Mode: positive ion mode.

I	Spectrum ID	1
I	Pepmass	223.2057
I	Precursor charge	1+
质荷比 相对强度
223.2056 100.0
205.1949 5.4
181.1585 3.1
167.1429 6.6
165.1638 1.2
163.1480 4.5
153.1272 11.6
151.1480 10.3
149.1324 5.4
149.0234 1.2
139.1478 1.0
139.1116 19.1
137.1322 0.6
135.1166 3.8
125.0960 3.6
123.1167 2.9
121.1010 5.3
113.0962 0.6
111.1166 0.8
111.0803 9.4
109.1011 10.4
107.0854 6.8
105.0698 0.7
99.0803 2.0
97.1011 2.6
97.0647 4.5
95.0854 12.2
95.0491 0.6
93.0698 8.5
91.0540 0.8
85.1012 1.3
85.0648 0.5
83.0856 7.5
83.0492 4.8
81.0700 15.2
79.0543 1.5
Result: Likely formula C15H26O ([M+H]+, ion C15H27O+). RT 646 s.
Fragment ions: m/z 223.2056 C15H27O+ (precursor); m/z 205.1949 C15H25+ loss of H2O; m/z 181.1585 C12H21O+ loss of C3H6; m/z 167.1429 C11H19O+ loss of C4H8; m/z 165.1638 C12H21+ loss of C3H6O; m/z 163.1480 C12H19+ loss of C3H8O; m/z 153.1272 C10H17O+ loss of C5H10; m/z 151.1480 C11H19+ loss of C4H8O; m/z 149.1324 C11H17+ loss of C4H10O; m/z 139.1478 C10H19+ loss of C5H8O; m/z 139.1116 C9H15O+ loss of C6H12; m/z 135.1166 C10H15+ loss of C5H12O; m/z 125.0960 C8H13O+ loss of C7H14; m/z 123.1167 C9H15+; m/z 111.1166 C8H15+; m/z 111.0803 C7H11O+; m/z 109.1011 C8H13+; m/z 107.0854 C8H11+; m/z 99.0803 C6H11O+; m/z 97.1011 C7H13+; m/z 97.0647 C6H9O+; m/z 95.0854 C7H11+; m/z 93.0698 C7H9+; m/z 85.1012 C6H13+; m/z 83.0856 C6H11+; m/z 83.0492 C5H7O+; m/z 81.0700 C6H9+; m/z 79.0543 C6H7+

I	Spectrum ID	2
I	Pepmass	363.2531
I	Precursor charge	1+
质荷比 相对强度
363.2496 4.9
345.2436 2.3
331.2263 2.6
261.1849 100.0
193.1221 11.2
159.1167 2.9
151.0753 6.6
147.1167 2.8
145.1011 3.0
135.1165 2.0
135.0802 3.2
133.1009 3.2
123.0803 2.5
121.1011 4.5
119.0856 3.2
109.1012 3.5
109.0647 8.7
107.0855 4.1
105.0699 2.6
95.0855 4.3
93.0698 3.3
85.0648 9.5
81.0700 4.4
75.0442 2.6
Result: The ion is C22H35O4+. RT 647 s.
Fragment ions: m/z 363.2496 C22H35O4+ (precursor); m/z 261.1849 C17H25O2+; m/z 193.1221 C12H17O2+; m/z 151.0753 C9H11O2+; m/z 109.0647 C7H9O+; m/z 107.0855 C8H11+; m/z 95.0855 C7H11+; m/z 85.0648 C5H9O+; m/z 81.0700 C6H9+

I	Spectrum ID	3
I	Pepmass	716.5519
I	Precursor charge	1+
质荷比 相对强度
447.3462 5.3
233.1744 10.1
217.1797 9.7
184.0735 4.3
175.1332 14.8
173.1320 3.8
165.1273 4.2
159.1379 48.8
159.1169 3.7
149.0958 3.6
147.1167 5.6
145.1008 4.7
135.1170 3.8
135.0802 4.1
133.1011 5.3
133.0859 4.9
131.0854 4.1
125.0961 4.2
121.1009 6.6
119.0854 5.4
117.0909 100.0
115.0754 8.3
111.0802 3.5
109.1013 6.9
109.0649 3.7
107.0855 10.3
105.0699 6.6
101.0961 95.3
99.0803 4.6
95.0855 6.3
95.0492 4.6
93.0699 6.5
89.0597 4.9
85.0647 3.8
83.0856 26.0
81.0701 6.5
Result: Likely formula C36H74O12 ([M+NH4]+, ion C36H78NO12+). RT 649 s.
Chance of each structure for C36H74O12 [M+NH4]+: CC(O)COC(C)COC(C)COC(C)COC(C)COC(C)COC(C)COC(C)COC(C)COC(C)COC(C)COC(C)C (in silico) 10%; none of these 90%
Fragment ions: m/z 233.1744 C12H25O4+; m/z 217.1797 C12H25O3+; m/z 175.1332 C9H19O3+; m/z 165.1273 C11H17O+; m/z 159.1379 C9H19O2+; m/z 147.1167 C11H15+; m/z 145.1008 C11H13+; m/z 135.0802 C9H11O+; m/z 133.1011 C10H13+; m/z 133.0859 C6H13O3+; m/z 131.0854 C10H11+; m/z 125.0961 C8H13O+; m/z 119.0854 C9H11+; m/z 117.0909 C6H13O2+; m/z 115.0754 C6H11O2+; m/z 109.1013 C8H13+; m/z 107.0855 C8H11+; m/z 105.0699 C8H9+; m/z 101.0961 C6H13O+; m/z 99.0803 C6H11O+; m/z 95.0855 C7H11+; m/z 95.0492 C6H7O+; m/z 93.0699 C7H9+; m/z 89.0597 C4H9O2+; m/z 83.0856 C6H11+; m/z 81.0701 C6H9+

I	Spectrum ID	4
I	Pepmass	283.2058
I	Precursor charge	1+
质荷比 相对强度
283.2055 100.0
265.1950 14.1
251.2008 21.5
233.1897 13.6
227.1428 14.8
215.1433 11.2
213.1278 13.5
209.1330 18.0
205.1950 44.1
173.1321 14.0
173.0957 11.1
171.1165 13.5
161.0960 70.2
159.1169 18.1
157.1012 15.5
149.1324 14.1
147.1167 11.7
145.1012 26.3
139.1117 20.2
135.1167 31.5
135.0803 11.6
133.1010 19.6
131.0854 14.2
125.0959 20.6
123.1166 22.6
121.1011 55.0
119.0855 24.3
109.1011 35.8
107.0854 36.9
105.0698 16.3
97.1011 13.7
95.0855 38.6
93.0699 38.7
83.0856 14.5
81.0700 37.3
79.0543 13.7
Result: The ion is C20H27O+. RT 649 s.
Fragment ions: m/z 283.2055 C20H27O+ (precursor); m/z 265.1950 C20H25+ loss of H2O; m/z 233.1897 C16H25O+ loss of C4H2; m/z 227.1428 C16H19O+ loss of C4H8; m/z 215.1433 C15H19O+ loss of C5H8; m/z 213.1278 C15H17O+ loss of C5H10; m/z 209.1330 C16H17+ loss of C4H10O; m/z 173.1321 C13H17+; m/z 173.0957 C12H13O+; m/z 171.1165 C13H15+; m/z 161.0960 C11H13O+; m/z 159.1169 C12H15+; m/z 157.1012 C12H13+; m/z 149.1324 C11H17+; m/z 147.1167 C11H15+; m/z 145.1012 C11H13+; m/z 139.1117 C9H15O+; m/z 135.1167 C10H15+; m/z 135.0803 C9H11O+; m/z 133.1010 C10H13+; m/z 131.0854 C10H11+; m/z 125.0959 C8H13O+; m/z 123.1166 C9H15+; m/z 119.0855 C9H11+; m/z 109.1011 C8H13+; m/z 107.0854 C8H11+; m/z 105.0698 C8H9+; m/z 97.1011 C7H13+; m/z 95.0855 C7H11+; m/z 93.0699 C7H9+; m/z 83.0856 C6H11+; m/z 81.0700 C6H9+; m/z 79.0543 C6H7+

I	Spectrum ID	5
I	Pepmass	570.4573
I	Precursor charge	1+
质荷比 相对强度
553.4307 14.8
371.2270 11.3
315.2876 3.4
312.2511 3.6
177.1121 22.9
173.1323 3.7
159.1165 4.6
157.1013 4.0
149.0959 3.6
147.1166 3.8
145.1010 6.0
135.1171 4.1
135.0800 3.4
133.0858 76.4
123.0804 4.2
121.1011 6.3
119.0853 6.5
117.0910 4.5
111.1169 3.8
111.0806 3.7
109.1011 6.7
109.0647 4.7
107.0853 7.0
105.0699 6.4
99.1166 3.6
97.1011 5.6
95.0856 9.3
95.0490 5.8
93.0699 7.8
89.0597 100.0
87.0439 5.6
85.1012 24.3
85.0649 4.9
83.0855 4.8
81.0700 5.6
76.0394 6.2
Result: Likely formula C29H60O9 ([M+NH4]+, ion C29H64NO9+). RT 650 s.
Chance of each structure for C29H60O9 [M+NH4]+: CCCCCCCCCCCCCOCCOCCOCCOCCOCCOCCOCCOCCO 30%; CC(C)CCCCCCCCCCOCCOCCOCCOCCOCCOCCOCCOCCO 7%; none of these 63%
Fragment ions: m/z 553.4307 C29H61O9+ loss of NH3; m/z 371.2270 C16H35O9+; m/z 177.1121 C8H17O4+; m/z 159.1165 C12H15+; m/z 157.1013 C12H13+; m/z 145.1010 C11H13+; m/z 135.1171 C10H15+; m/z 133.0858 C6H13O3+; m/z 123.0804 C8H11O+; m/z 119.0853 C9H11+; m/z 117.0910 C6H13O2+; m/z 109.1011 C8H13+; m/z 109.0647 C7H9O+; m/z 107.0853 C8H11+; m/z 105.0699 C8H9+; m/z 97.1011 C7H13+; m/z 95.0856 C7H11+; m/z 95.0490 C6H7O+; m/z 93.0699 C7H9+; m/z 89.0597 C4H9O2+; m/z 87.0439 C4H7O2+; m/z 85.1012 C6H13+; m/z 85.0649 C5H9O+; m/z 83.0855 C6H11+; m/z 81.0700 C6H9+

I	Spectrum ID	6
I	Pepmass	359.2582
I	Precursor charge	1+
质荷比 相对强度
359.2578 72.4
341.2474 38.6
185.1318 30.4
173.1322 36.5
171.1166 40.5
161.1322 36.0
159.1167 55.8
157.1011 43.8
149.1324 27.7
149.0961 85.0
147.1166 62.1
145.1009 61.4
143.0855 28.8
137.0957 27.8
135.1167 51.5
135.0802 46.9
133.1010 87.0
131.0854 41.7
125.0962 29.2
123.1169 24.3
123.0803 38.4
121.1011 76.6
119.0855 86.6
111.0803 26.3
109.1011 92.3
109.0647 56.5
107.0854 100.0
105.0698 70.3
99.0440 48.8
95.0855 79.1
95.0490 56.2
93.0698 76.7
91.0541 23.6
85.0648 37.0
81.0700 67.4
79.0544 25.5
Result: Level 3: related to the [M+H]+ ion of Norethandrolone, CCC1(O)CCC2C3CCC4=CC(=O)CCC4C3CCC21C, with +C3H4O (+56.0262 Da). (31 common, 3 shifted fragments) That gives C23H34O3 ([M+H]+). The link is tentative. RT 651 s.
Fragment ions: m/z 359.2578 C23H35O3+ (precursor); m/z 185.1318 C14H17+; m/z 173.1322 C13H17+; m/z 171.1166 C13H15+; m/z 161.1322 C12H17+; m/z 159.1167 C12H15+; m/z 157.1011 C12H13+; m/z 149.1324 C11H17+; m/z 149.0961 C10H13O+; m/z 147.1166 C11H15+; m/z 145.1009 C11H13+; m/z 143.0855 C11H11+; m/z 137.0957 C9H13O+; m/z 135.1167 C10H15+; m/z 135.0802 C9H11O+; m/z 133.1010 C10H13+; m/z 131.0854 C10H11+; m/z 123.1169 C9H15+; m/z 123.0803 C8H11O+; m/z 119.0855 C9H11+; m/z 111.0803 C7H11O+; m/z 109.1011 C8H13+; m/z 109.0647 C7H9O+; m/z 107.0854 C8H11+; m/z 105.0698 C8H9+; m/z 95.0855 C7H11+; m/z 93.0698 C7H9+; m/z 91.0541 C7H7+; m/z 85.0648 C5H9O+; m/z 81.0700 C6H9+; m/z 79.0544 C6H7+

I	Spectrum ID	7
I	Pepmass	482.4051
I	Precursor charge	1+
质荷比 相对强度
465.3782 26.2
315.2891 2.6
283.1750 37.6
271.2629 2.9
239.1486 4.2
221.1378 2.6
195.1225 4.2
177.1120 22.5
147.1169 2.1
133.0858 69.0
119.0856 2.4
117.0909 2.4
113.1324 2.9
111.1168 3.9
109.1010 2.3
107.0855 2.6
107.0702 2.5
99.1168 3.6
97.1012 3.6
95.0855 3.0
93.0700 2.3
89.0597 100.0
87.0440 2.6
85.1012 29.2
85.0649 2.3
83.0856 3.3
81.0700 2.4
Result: Likely formula C25H52O7 ([M+NH4]+, ion C25H56NO7+). Class: Organooxygen compounds. RT 652 s.
Chance of each structure for C25H52O7 [M+NH4]+: CCCCCCCCCCCCCOCCOCCOCCOCCOCCOCCO 30%; CC(C)CCCCCCCCCCOCCOCCOCCOCCOCCOCCO 9%; none of these 61%
Fragment ions: m/z 465.3782 C25H53O7+ loss of NH3; m/z 283.1750 C12H27O7+; m/z 239.1486 C10H23O6+; m/z 195.1225 C8H19O5+; m/z 85.1012 C6H13+

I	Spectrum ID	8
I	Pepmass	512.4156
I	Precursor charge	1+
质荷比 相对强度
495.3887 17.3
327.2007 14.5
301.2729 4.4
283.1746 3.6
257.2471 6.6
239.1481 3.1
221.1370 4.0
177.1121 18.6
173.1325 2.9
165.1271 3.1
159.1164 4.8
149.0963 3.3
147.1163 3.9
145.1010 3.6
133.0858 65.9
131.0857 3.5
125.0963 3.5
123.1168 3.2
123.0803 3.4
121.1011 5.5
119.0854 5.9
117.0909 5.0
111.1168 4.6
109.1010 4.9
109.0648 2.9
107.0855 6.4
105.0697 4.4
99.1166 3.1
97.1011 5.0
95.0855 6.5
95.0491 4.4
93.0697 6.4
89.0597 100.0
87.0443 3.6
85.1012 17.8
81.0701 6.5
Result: Likely formula C26H54O8 ([M+NH4]+, ion C26H58NO8+). RT 654 s.
Chance of each structure for C26H54O8 [M+NH4]+: Dodecylheptaglycol, CCCCCCCCCCCCOCCOCCOCCOCCOCCOCCOCCO 30%; none of these 70%
Fragment ions: m/z 495.3887 C26H55O8+ loss of NH3; m/z 327.2007 C14H31O8+; m/z 257.2471 C16H33O2+; m/z 177.1121 C8H17O4+; m/z 159.1164 C12H15+; m/z 133.0858 C6H13O3+; m/z 119.0854 C9H11+; m/z 117.0909 C6H13O2+; m/z 111.1168 C8H15+; m/z 109.1010 C8H13+; m/z 107.0855 C8H11+; m/z 105.0697 C8H9+; m/z 97.1011 C7H13+; m/z 95.0855 C7H11+; m/z 95.0491 C6H7O+; m/z 93.0697 C7H9+; m/z 89.0597 C4H9O2+; m/z 85.1012 C6H13+; m/z 81.0701 C6H9+

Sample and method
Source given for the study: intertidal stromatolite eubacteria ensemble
Acquired on: Q Exactive
Study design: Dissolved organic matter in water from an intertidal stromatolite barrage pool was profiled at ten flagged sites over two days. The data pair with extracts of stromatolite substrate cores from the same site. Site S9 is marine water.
Setting: stromatolite barrage pool
Method: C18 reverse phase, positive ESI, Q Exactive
Site: S10
Material: pool water (dissolved organic matter)
Project: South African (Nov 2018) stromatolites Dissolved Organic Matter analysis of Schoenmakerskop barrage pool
